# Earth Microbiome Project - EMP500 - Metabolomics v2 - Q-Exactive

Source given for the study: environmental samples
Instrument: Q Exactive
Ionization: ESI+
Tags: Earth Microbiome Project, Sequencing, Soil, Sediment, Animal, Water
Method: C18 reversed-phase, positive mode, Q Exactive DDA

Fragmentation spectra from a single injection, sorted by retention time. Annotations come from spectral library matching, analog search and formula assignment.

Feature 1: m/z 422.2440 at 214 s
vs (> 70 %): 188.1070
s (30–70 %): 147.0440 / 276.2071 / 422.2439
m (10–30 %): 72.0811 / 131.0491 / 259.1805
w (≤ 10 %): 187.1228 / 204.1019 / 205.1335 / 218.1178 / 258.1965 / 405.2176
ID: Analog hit: Dicoumaroyl Spermidine | O=C(C=Cc1ccc(O)cc1)NCCCCNCCCNC(=O)C=Cc1ccc(O)cc1 | [M+H]+ | delta -15.9949 | -O. Ion C25H32N3O3+, neutral C25H31N3O3. Treat the relationship as a lead only.
Peak assignments: m/z 422.2439 C25H32N3O3+ (precursor); m/z 405.2176 C25H29N2O3+; m/z 276.2071 C16H26N3O+; m/z 259.1805 C16H23N2O+; m/z 258.1965 C16H24N3+; m/z 205.1335 C12H17N2O+; m/z 204.1019 C12H14NO2+; m/z 188.1070 C12H14NO+; m/z 187.1228 C12H15N2+; m/z 147.0440 C9H7O2+; m/z 131.0491 C9H7O+; m/z 72.0811 C4H10N+

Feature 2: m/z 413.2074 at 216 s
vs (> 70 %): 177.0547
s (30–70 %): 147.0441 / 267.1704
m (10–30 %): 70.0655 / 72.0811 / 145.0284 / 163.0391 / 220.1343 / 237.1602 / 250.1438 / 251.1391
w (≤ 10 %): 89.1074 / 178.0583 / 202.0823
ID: Likely formula C23H28N2O5 ([M+H]+, ion C23H29N2O5+). Likely class: Cinnamic acids and derivatives. Estimated probability 0.95.
Peak assignments: m/z 267.1704 C14H23N2O3+; m/z 251.1391 C13H19N2O3+; m/z 250.1438 C14H20NO3+; m/z 237.1602 C13H21N2O2+; m/z 177.0547 C10H9O3+; m/z 163.0391 C9H7O3+; m/z 147.0441 C9H7O2+; m/z 145.0284 C9H5O2+; m/z 89.1074 C4H13N2+; m/z 72.0811 C4H10N+; m/z 70.0655 C4H8N+
Possible structures for C23H28N2O5 [M+H]+ (probability): COc1cc(C=CC(=O)NCCCCNC(=O)CCc2ccc(O)cc2)ccc1O (in silico): 0.16; not listed: 0.84

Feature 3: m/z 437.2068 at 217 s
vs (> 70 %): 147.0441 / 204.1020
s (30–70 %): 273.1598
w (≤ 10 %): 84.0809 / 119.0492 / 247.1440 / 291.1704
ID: Likely formula C25H28N2O5 ([M+H]+, ion C25H29N2O5+). Estimated probability 0.71.
Peak assignments: m/z 291.1704 C16H23N2O3+; m/z 273.1598 C16H21N2O2+; m/z 247.1440 C14H19N2O2+; m/z 204.1020 C12H14NO2+; m/z 147.0441 C9H7O2+; m/z 119.0492 C8H7O+; m/z 84.0809 C5H10N+

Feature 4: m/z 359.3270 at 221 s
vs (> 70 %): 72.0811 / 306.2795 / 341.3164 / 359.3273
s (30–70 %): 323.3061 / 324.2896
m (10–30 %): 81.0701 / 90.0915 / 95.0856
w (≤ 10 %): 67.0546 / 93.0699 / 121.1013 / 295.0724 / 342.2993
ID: Likely formula C20H42N2O3 ([M+H]+, ion C20H43N2O3+). Estimated probability 0.91.
Peak assignments: m/z 359.3273 C20H43N2O3+ (precursor); m/z 342.2993 C20H40NO3+; m/z 341.3164 C20H41N2O2+; m/z 324.2896 C20H38NO2+; m/z 323.3061 C20H39N2O+; m/z 306.2795 C20H36NO+; m/z 95.0856 C7H11+; m/z 93.0699 C7H9+; m/z 90.0915 C4H12NO+; m/z 81.0701 C6H9+; m/z 72.0811 C4H10N+; m/z 67.0546 C5H7+
Possible structures for C20H42N2O3 [M+H]+ (probability): NCCCCNC(=O)CCCCCCCCC(O)CCCCCCO (in silico): 0.09; NCCCCNC(=O)CCCCCCCC(O)CCCCCCCO (in silico): 0.07; not listed: 0.84

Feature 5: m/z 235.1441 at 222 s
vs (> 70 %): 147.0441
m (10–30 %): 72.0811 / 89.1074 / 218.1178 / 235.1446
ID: Level 3: C13H18N2O2 | [M+H]+ | Coumaroyl putrescin or isomer | NCCCCNC(=O)C=Cc1ccc(O)cc1. Compound class: Cinnamic acids and derivatives.
Peak assignments: m/z 235.1446 C13H19N2O2+ (precursor); m/z 218.1178 C13H16NO2+; m/z 147.0441 C9H7O2+; m/z 89.1074 C4H13N2+

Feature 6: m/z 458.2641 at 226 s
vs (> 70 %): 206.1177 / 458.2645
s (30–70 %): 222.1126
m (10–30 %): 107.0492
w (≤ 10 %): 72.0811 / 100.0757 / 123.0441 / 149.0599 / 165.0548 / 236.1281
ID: Ion formula C25H36N3O5+; adduct and structure open. Likely class: Phenols. Estimated probability 1.00.
Peak assignments: m/z 458.2645 C25H36N3O5+ (precursor); m/z 236.1281 C13H18NO3+; m/z 222.1126 C12H16NO3+; m/z 206.1177 C12H16NO2+; m/z 165.0548 C9H9O3+; m/z 149.0599 C9H9O2+; m/z 123.0441 C7H7O2+; m/z 107.0492 C7H7O+; m/z 100.0757 C5H10NO+; m/z 72.0811 C4H10N+

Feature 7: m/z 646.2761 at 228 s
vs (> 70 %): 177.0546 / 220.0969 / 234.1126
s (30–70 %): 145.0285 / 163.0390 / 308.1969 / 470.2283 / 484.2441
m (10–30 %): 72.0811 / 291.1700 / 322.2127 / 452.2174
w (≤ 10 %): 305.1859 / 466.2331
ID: Likely formula C35H39N3O9 ([M+H]+, ion C35H40N3O9+). Likely class: Cinnamic acids and derivatives. Estimated probability 0.98.
Peak assignments: m/z 484.2441 C26H34N3O6+; m/z 470.2283 C25H32N3O6+; m/z 466.2331 C26H32N3O5+; m/z 452.2174 C25H30N3O5+; m/z 322.2127 C17H28N3O3+; m/z 308.1969 C16H26N3O3+; m/z 305.1859 C17H25N2O3+; m/z 291.1700 C16H23N2O3+; m/z 234.1126 C13H16NO3+; m/z 220.0969 C12H14NO3+; m/z 177.0546 C10H9O3+; m/z 163.0390 C9H7O3+; m/z 145.0285 C9H5O2+; m/z 72.0811 C4H10N+
Possible structures for C35H39N3O9 [M+H]+ (probability): COc1cc(C=CC(=O)NCCCN(CCCCNC(=O)C=Cc2ccc(O)c(O)c2)C(=O)C=Cc2ccc(O)c(O)c2)ccc1O: 0.27; COc1cc(C=CC(=O)NCCCCN(CCCNC(=O)C=Cc2ccc(O)c(O)c2)C(=O)C=Cc2ccc(O)c(O)c2)ccc1O (in silico): 0.09; not listed: 0.64

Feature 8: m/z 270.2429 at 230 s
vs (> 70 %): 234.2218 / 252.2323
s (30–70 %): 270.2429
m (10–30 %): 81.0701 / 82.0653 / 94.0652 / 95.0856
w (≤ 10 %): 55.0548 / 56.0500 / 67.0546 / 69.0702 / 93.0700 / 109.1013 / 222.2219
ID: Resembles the [M+H]+ spectrum of SPB 17:1;O2 (m/z 286.2741); the precursor differs by -CH4. Formula C16H31NO2, [M+H]+. The scaffold is a hypothesis.
Peak assignments: m/z 270.2429 C16H32NO2+ (precursor); m/z 252.2323 C16H30NO+; m/z 234.2218 C16H28N+; m/z 222.2219 C15H28N+; m/z 109.1013 C8H13+; m/z 95.0856 C7H11+; m/z 94.0652 C6H8N+; m/z 93.0700 C7H9+; m/z 82.0653 C5H8N+; m/z 81.0701 C6H9+; m/z 69.0702 C5H9+; m/z 67.0546 C5H7+; m/z 56.0500 C3H6N+; m/z 55.0548 C4H7+

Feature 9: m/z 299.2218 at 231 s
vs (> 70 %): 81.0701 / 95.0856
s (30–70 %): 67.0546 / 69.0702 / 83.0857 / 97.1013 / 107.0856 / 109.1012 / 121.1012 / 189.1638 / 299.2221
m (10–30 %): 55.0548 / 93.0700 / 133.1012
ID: Ion formula C17H31O4+; adduct and structure open. Estimated probability 1.00.
Peak assignments: m/z 299.2221 C17H31O4+ (precursor); m/z 189.1638 C14H21+; m/z 133.1012 C10H13+; m/z 109.1012 C8H13+; m/z 107.0856 C8H11+; m/z 97.1013 C7H13+; m/z 95.0856 C7H11+; m/z 93.0700 C7H9+; m/z 83.0857 C6H11+; m/z 81.0701 C6H9+; m/z 69.0702 C5H9+; m/z 67.0546 C5H7+; m/z 55.0548 C4H7+

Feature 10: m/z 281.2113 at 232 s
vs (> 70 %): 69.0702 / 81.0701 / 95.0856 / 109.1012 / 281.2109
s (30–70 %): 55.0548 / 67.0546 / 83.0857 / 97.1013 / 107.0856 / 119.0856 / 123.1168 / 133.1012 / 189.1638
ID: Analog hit: FA 18:1;O2 | [M+H-H2O]+ | delta -16.0313 | -CH4. That gives C17H29O3+. Treat the relationship as a lead only.
Peak assignments: m/z 281.2109 C17H29O3+ (precursor); m/z 133.1012 C10H13+; m/z 123.1168 C9H15+; m/z 119.0856 C9H11+; m/z 109.1012 C8H13+; m/z 107.0856 C8H11+; m/z 97.1013 C7H13+; m/z 95.0856 C7H11+; m/z 83.0857 C6H11+; m/z 81.0701 C6H9+; m/z 69.0702 C5H9+; m/z 67.0546 C5H7+; m/z 55.0548 C4H7+

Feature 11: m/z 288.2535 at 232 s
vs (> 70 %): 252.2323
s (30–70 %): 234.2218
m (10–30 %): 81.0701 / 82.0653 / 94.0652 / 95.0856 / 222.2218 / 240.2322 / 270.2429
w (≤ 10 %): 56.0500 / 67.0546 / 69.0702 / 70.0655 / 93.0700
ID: Likely formula C16H33NO3 ([M+H]+, ion C16H34NO3+). Estimated probability 0.99.
Peak assignments: m/z 270.2429 C16H32NO2+; m/z 252.2323 C16H30NO+; m/z 240.2322 C15H30NO+; m/z 234.2218 C16H28N+; m/z 222.2218 C15H28N+; m/z 95.0856 C7H11+; m/z 94.0652 C6H8N+; m/z 93.0700 C7H9+; m/z 82.0653 C5H8N+; m/z 81.0701 C6H9+; m/z 70.0655 C4H8N+; m/z 69.0702 C5H9+; m/z 67.0546 C5H7+; m/z 56.0500 C3H6N+

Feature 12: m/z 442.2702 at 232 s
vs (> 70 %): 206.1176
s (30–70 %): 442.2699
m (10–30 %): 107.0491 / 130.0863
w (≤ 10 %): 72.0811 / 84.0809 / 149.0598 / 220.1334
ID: Ion formula C25H36N3O4+; adduct and structure open. Likely class: Phenols. Estimated probability 0.99.
Peak assignments: m/z 442.2699 C25H36N3O4+ (precursor); m/z 220.1334 C13H18NO2+; m/z 206.1176 C12H16NO2+; m/z 149.0598 C9H9O2+; m/z 130.0863 C6H12NO2+; m/z 107.0491 C7H7O+; m/z 84.0809 C5H10N+; m/z 72.0811 C4H10N+

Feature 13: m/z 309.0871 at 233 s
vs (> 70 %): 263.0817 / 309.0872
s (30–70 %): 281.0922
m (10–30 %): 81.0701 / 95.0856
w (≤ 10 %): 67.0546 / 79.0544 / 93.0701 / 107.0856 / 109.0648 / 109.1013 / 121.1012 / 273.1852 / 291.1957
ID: Likely formula C17H12N2O4 ([M+H]+, ion C17H13N2O4+). Estimated probability 0.95.
Peak assignments: m/z 309.0872 C17H13N2O4+ (precursor); m/z 281.0922 C16H13N2O3+; m/z 263.0817 C16H11N2O2+; m/z 79.0544 C6H7+; m/z 67.0546 C5H7+
Possible structures for C17H12N2O4 [M+H]+ (probability): Flazin, O=C(O)c1cc2c([nH]c3ccccc32)c(-c2ccc(CO)o2)n1: 0.47; O=C(O)c1ccc2c(=O)n3c(c(O)c2n1)-c1ccccc1CC3: 0.07; not listed: 0.46

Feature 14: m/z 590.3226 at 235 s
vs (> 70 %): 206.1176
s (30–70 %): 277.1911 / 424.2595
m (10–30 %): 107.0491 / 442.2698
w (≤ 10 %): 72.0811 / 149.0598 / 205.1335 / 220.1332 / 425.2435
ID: Likely formula C34H43N3O6 ([M+H]+, ion C34H44N3O6+). Likely class: Phenols. Estimated probability 0.91.
Peak assignments: m/z 442.2698 C25H36N3O4+; m/z 425.2435 C25H33N2O4+; m/z 424.2595 C25H34N3O3+; m/z 277.1911 C16H25N2O2+; m/z 220.1332 C13H18NO2+; m/z 206.1176 C12H16NO2+; m/z 205.1335 C12H17N2O+; m/z 149.0598 C9H9O2+; m/z 107.0491 C7H7O+; m/z 72.0811 C4H10N+
Possible structures for C34H43N3O6 [M+H]+ (probability): O=C(CCc1ccc(O)cc1)NCCCCN(CCCNC(=O)CCc1ccc(O)cc1)C(=O)CCc1ccc(O)cc1 (in silico): 0.20; not listed: 0.80

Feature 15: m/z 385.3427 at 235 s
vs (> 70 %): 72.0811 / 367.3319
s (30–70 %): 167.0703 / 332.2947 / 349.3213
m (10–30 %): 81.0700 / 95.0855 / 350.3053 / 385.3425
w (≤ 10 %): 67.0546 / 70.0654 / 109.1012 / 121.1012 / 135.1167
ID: Likely formula C22H44N2O3 ([M+H]+, ion C22H45N2O3+). Estimated probability 0.91.
Peak assignments: m/z 385.3425 C22H45N2O3+ (precursor); m/z 367.3319 C22H43N2O2+; m/z 350.3053 C22H40NO2+; m/z 349.3213 C22H41N2O+; m/z 332.2947 C22H38NO+; m/z 167.0703 C9H11O3+; m/z 109.1012 C8H13+; m/z 95.0855 C7H11+; m/z 81.0700 C6H9+; m/z 72.0811 C4H10N+; m/z 70.0654 C4H8N+; m/z 67.0546 C5H7+

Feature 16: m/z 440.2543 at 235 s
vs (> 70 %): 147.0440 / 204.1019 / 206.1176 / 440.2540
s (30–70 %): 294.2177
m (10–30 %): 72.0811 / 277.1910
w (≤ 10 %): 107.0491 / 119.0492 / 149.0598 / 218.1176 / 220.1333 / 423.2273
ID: Ion formula C25H34N3O4+; adduct and structure open. Estimated probability 1.00.
Peak assignments: m/z 440.2540 C25H34N3O4+ (precursor); m/z 423.2273 C25H31N2O4+; m/z 294.2177 C16H28N3O2+; m/z 277.1910 C16H25N2O2+; m/z 220.1333 C13H18NO2+; m/z 218.1176 C13H16NO2+; m/z 206.1176 C12H16NO2+; m/z 204.1019 C12H14NO2+; m/z 149.0598 C9H9O2+; m/z 147.0440 C9H7O2+; m/z 119.0492 C8H7O+; m/z 107.0491 C7H7O+; m/z 72.0811 C4H10N+

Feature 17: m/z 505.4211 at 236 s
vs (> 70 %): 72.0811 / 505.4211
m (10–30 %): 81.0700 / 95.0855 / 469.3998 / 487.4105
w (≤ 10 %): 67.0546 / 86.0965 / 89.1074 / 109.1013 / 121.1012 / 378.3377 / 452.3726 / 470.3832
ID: Likely formula C27H56N2O6 ([M+H]+, ion C27H57N2O6+). Likely class: Fatty Acyls. Estimated probability 0.94.
Peak assignments: m/z 505.4211 C27H57N2O6+ (precursor); m/z 487.4105 C27H55N2O5+; m/z 470.3832 C27H52NO5+; m/z 469.3998 C27H53N2O4+; m/z 452.3726 C27H50NO4+; m/z 378.3377 C24H44NO2+; m/z 109.1013 C8H13+; m/z 95.0855 C7H11+; m/z 89.1074 C4H13N2+; m/z 86.0965 C5H12N+; m/z 81.0700 C6H9+; m/z 72.0811 C4H10N+; m/z 67.0546 C5H7+

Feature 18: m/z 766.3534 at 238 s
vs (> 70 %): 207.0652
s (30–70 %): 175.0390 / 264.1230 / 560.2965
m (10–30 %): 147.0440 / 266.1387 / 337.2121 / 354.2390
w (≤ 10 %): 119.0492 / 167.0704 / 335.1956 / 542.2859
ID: No annotation.

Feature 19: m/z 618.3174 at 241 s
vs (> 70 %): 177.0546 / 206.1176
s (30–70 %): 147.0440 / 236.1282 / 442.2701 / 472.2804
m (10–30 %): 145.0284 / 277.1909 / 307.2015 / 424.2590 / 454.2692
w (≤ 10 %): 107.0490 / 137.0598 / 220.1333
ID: Likely formula C35H43N3O7 ([M+H]+, ion C35H44N3O7+). Likely class: Cinnamic acids and derivatives. Estimated probability 0.91.
Peak assignments: m/z 472.2804 C26H38N3O5+; m/z 454.2692 C26H36N3O4+; m/z 442.2701 C25H36N3O4+; m/z 424.2590 C25H34N3O3+; m/z 307.2015 C17H27N2O3+; m/z 277.1909 C16H25N2O2+; m/z 236.1282 C13H18NO3+; m/z 220.1333 C13H18NO2+; m/z 206.1176 C12H16NO2+; m/z 177.0546 C10H9O3+; m/z 147.0440 C9H7O2+; m/z 145.0284 C9H5O2+; m/z 137.0598 C8H9O2+; m/z 107.0490 C7H7O+

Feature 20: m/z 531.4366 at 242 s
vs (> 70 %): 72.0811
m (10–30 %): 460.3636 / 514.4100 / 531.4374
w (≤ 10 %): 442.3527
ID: Ion formula C29H59N2O6+; adduct and structure open. Estimated probability 0.95.
Peak assignments: m/z 531.4374 C29H59N2O6+ (precursor); m/z 514.4100 C29H56NO6+; m/z 460.3636 C25H50NO6+; m/z 442.3527 C25H48NO5+; m/z 72.0811 C4H10N+

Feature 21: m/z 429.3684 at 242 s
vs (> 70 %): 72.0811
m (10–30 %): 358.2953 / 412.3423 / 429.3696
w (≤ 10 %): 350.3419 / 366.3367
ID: Likely formula C24H48N2O4 ([M+H]+, ion C24H49N2O4+). Estimated probability 0.90.
Peak assignments: m/z 429.3696 C24H49N2O4+ (precursor); m/z 412.3423 C24H46NO4+; m/z 366.3367 C23H44NO2+; m/z 358.2953 C20H40NO4+; m/z 350.3419 C23H44NO+; m/z 72.0811 C4H10N+

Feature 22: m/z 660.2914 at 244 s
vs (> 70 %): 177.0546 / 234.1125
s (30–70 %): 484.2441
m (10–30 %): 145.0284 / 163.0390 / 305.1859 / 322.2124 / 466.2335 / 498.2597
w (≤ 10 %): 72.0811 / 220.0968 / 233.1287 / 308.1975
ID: Likely formula C36H41N3O9 ([M+H]+, ion C36H42N3O9+). Likely class: Cinnamic acids and derivatives. Estimated probability 0.99.
Peak assignments: m/z 498.2597 C27H36N3O6+; m/z 484.2441 C26H34N3O6+; m/z 466.2335 C26H32N3O5+; m/z 322.2124 C17H28N3O3+; m/z 308.1975 C16H26N3O3+; m/z 305.1859 C17H25N2O3+; m/z 234.1125 C13H16NO3+; m/z 233.1287 C13H17N2O2+; m/z 220.0968 C12H14NO3+; m/z 177.0546 C10H9O3+; m/z 163.0390 C9H7O3+; m/z 145.0284 C9H5O2+; m/z 72.0811 C4H10N+
Possible structures for C36H41N3O9 [M+H]+ (probability): COc1cc(C=CC(=O)NCCCCN(CCCNC(=O)C=Cc2ccc(O)c(OC)c2)C(=O)C=Cc2ccc(O)c(O)c2)ccc1O (in silico): 0.17; not listed: 0.83

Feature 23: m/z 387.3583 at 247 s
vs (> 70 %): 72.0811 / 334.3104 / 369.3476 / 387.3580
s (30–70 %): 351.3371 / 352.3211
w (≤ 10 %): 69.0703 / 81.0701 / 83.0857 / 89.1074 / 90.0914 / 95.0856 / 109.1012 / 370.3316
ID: Level 3: related to the [M+H]+ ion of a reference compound, CC(CCC(=O)NCCCCN)C1CCC2C3C(O)CC4CC(O)CCC4(C)C3CCC12C, with -C6H4 (-76.0313 Da). That gives C22H46N2O3 ([M+H]+). Treat the relationship as a lead only.
Peak assignments: m/z 387.3580 C22H47N2O3+ (precursor); m/z 370.3316 C22H44NO3+; m/z 369.3476 C22H45N2O2+; m/z 352.3211 C22H42NO2+; m/z 351.3371 C22H43N2O+; m/z 334.3104 C22H40NO+; m/z 109.1012 C8H13+; m/z 95.0856 C7H11+; m/z 89.1074 C4H13N2+; m/z 83.0857 C6H11+; m/z 81.0701 C6H9+; m/z 72.0811 C4H10N+; m/z 69.0703 C5H9+

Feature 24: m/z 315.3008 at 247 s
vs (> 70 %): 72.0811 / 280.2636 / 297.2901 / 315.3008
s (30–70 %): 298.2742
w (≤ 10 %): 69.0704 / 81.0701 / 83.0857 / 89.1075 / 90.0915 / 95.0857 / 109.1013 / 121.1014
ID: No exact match. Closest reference: 3-hydroxytetradecanoyl cadaverine, CCCCCCCCCCCC(O)CC(=O)NCCCCCN ([M+H]+ 329.3163), shifted by -14.0157 (-CH2). Likely C18H38N2O2, observed as [M+H]+. Suggests one CH2 fewer (demethylated form or lower homolog). Treat the relationship as a lead only.
Peak assignments: m/z 315.3008 C18H39N2O2+ (precursor); m/z 298.2742 C18H36NO2+; m/z 297.2901 C18H37N2O+; m/z 280.2636 C18H34NO+; m/z 109.1013 C8H13+; m/z 95.0857 C7H11+; m/z 89.1075 C4H13N2+; m/z 83.0857 C6H11+; m/z 81.0701 C6H9+; m/z 72.0811 C4H10N+; m/z 69.0704 C5H9+

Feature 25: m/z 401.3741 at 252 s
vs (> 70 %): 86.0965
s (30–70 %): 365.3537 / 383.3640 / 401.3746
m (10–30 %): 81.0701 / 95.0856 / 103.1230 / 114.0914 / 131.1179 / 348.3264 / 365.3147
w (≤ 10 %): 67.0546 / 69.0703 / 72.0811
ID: Likely formula C23H48N2O3 ([M+H]+, ion C23H49N2O3+). Estimated probability 0.97.
Peak assignments: m/z 401.3746 C23H49N2O3+ (precursor); m/z 383.3640 C23H47N2O2+; m/z 365.3537 C23H45N2O+; m/z 348.3264 C23H42NO+; m/z 131.1179 C6H15N2O+; m/z 114.0914 C6H12NO+; m/z 103.1230 C5H15N2+; m/z 95.0856 C7H11+; m/z 86.0965 C5H12N+; m/z 81.0701 C6H9+; m/z 72.0811 C4H10N+; m/z 69.0703 C5H9+; m/z 67.0546 C5H7+
Possible structures for C23H48N2O3 [M+H]+ (probability): CCCCCCCCC(O)C(O)CCCCCCCC(=O)NCCCCCN (in silico): 0.12; not listed: 0.88

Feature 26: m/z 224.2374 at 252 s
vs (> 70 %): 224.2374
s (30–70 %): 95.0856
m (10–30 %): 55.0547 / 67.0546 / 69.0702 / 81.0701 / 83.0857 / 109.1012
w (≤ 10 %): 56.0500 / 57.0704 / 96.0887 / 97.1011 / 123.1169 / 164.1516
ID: Ion formula C15H30N+; adduct and structure open. Estimated probability 1.00.
Peak assignments: m/z 224.2374 C15H30N+ (precursor); m/z 123.1169 C9H15+; m/z 109.1012 C8H13+; m/z 97.1011 C7H13+; m/z 95.0856 C7H11+; m/z 83.0857 C6H11+; m/z 81.0701 C6H9+; m/z 69.0702 C5H9+; m/z 67.0546 C5H7+; m/z 57.0704 C4H9+; m/z 56.0500 C3H6N+; m/z 55.0547 C4H7+

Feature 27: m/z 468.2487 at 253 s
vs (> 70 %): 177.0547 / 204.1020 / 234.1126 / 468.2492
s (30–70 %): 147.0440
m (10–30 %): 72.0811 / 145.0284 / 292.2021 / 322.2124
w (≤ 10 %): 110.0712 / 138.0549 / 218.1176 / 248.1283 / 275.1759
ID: Ion formula C26H34N3O5+; adduct and structure open. Estimated probability 0.99.
Peak assignments: m/z 468.2492 C26H34N3O5+ (precursor); m/z 322.2124 C17H28N3O3+; m/z 292.2021 C16H26N3O2+; m/z 275.1759 C16H23N2O2+; m/z 248.1283 C14H18NO3+; m/z 234.1126 C13H16NO3+; m/z 218.1176 C13H16NO2+; m/z 204.1020 C12H14NO2+; m/z 177.0547 C10H9O3+; m/z 147.0440 C9H7O2+; m/z 145.0284 C9H5O2+; m/z 138.0549 C7H8NO2+; m/z 110.0712 C5H8N3+; m/z 72.0811 C4H10N+

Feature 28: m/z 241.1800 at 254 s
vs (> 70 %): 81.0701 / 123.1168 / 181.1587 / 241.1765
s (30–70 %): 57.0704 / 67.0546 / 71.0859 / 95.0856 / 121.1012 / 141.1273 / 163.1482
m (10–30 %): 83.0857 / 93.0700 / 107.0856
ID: No annotation.

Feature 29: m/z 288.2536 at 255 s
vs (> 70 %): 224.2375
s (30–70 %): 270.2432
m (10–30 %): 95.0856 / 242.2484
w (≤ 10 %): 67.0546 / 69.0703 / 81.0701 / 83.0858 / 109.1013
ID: Likely formula C16H33NO3 ([M+H]+, ion C16H34NO3+). Estimated probability 0.97.
Peak assignments: m/z 270.2432 C16H32NO2+; m/z 242.2484 C15H32NO+; m/z 224.2375 C15H30N+; m/z 109.1013 C8H13+; m/z 95.0856 C7H11+; m/z 83.0858 C6H11+; m/z 81.0701 C6H9+; m/z 69.0703 C5H9+; m/z 67.0546 C5H7+
Possible structures for C16H33NO3 [M+H]+ (probability): CCCCCCCCCCCCCC(O)C(N)C(=O)O (in silico): 0.15; not listed: 0.85

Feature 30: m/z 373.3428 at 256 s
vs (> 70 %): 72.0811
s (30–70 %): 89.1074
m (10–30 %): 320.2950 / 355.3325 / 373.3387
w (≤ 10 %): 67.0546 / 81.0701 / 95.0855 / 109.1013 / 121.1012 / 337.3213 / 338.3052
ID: Likely formula C21H44N2O3 ([M+H]+, ion C21H45N2O3+). Estimated probability 0.93.
Peak assignments: m/z 373.3387 C21H45N2O3+ (precursor); m/z 355.3325 C21H43N2O2+; m/z 338.3052 C21H40NO2+; m/z 337.3213 C21H41N2O+; m/z 320.2950 C21H38NO+; m/z 109.1013 C8H13+; m/z 95.0855 C7H11+; m/z 89.1074 C4H13N2+; m/z 81.0701 C6H9+; m/z 72.0811 C4H10N+; m/z 67.0546 C5H7+
Possible structures for C21H44N2O3 [M+H]+ (probability): NCCCCNC(=O)CC(O)CCCCCCCCCCCCCCO (in silico): 0.08; NCCCCNC(=O)CCCCCCCCC(O)CCCCCCCO (in silico): 0.03; CCCCCCCC(O)C(O)CCCCCCCC(=O)NCCCCN (in silico): 0.03; NCCCCNC(=O)CCCCCCCC(O)CCCCCCCCO (in silico): 0.03; not listed: 0.83

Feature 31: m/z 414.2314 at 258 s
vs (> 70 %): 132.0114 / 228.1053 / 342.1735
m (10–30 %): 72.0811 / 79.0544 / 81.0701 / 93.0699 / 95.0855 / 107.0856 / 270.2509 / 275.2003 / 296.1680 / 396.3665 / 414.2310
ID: Ion formula C21H36NO5S+; adduct and structure open. Estimated probability 0.93.
Peak assignments: m/z 414.2310 C21H36NO5S+ (precursor); m/z 342.1735 C17H28NO4S+; m/z 296.1680 C16H26NO2S+; m/z 275.2003 C18H27O2+; m/z 228.1053 C11H18NO2S+; m/z 132.0114 C4H6NO2S+; m/z 107.0856 C8H11+; m/z 95.0855 C7H11+; m/z 93.0699 C7H9+; m/z 81.0701 C6H9+; m/z 79.0544 C6H7+; m/z 72.0811 C4H10N+

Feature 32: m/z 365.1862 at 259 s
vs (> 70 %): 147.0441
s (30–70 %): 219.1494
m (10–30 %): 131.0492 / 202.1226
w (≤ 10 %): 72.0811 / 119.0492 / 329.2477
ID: Likely formula C22H24N2O3 ([M+H]+, ion C22H25N2O3+). Likely class: Cinnamic acids and derivatives. Estimated probability 0.97.
Peak assignments: m/z 219.1494 C13H19N2O+; m/z 202.1226 C13H16NO+; m/z 147.0441 C9H7O2+; m/z 131.0492 C9H7O+; m/z 119.0492 C8H7O+; m/z 72.0811 C4H10N+
Possible structures for C22H24N2O3 [M+H]+ (probability): O=C(C=Cc1ccccc1)NCCCCNC(=O)C=Cc1ccc(O)cc1 (in silico): 0.20; not listed: 0.80

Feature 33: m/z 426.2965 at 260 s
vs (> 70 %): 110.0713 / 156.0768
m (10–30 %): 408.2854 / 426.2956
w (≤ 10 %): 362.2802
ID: Likely formula C22H39N3O5 ([M+H]+, ion C22H40N3O5+). Estimated probability 0.84.
Peak assignments: m/z 426.2956 C22H40N3O5+ (precursor); m/z 408.2854 C22H38N3O4+; m/z 362.2802 C21H36N3O2+; m/z 156.0768 C6H10N3O2+; m/z 110.0713 C5H8N3+
Possible structures for C22H39N3O5 [M+H]+ (probability): O=C(CCCCCCCCC(O)CCCCCCO)NC(Cc1cnc[nH]1)C(=O)O (in silico): 0.11; O=C(CC(O)CCCCCCCCCCCCCO)NC(Cc1c[nH]cn1)C(=O)O (in silico): 0.06; not listed: 0.83
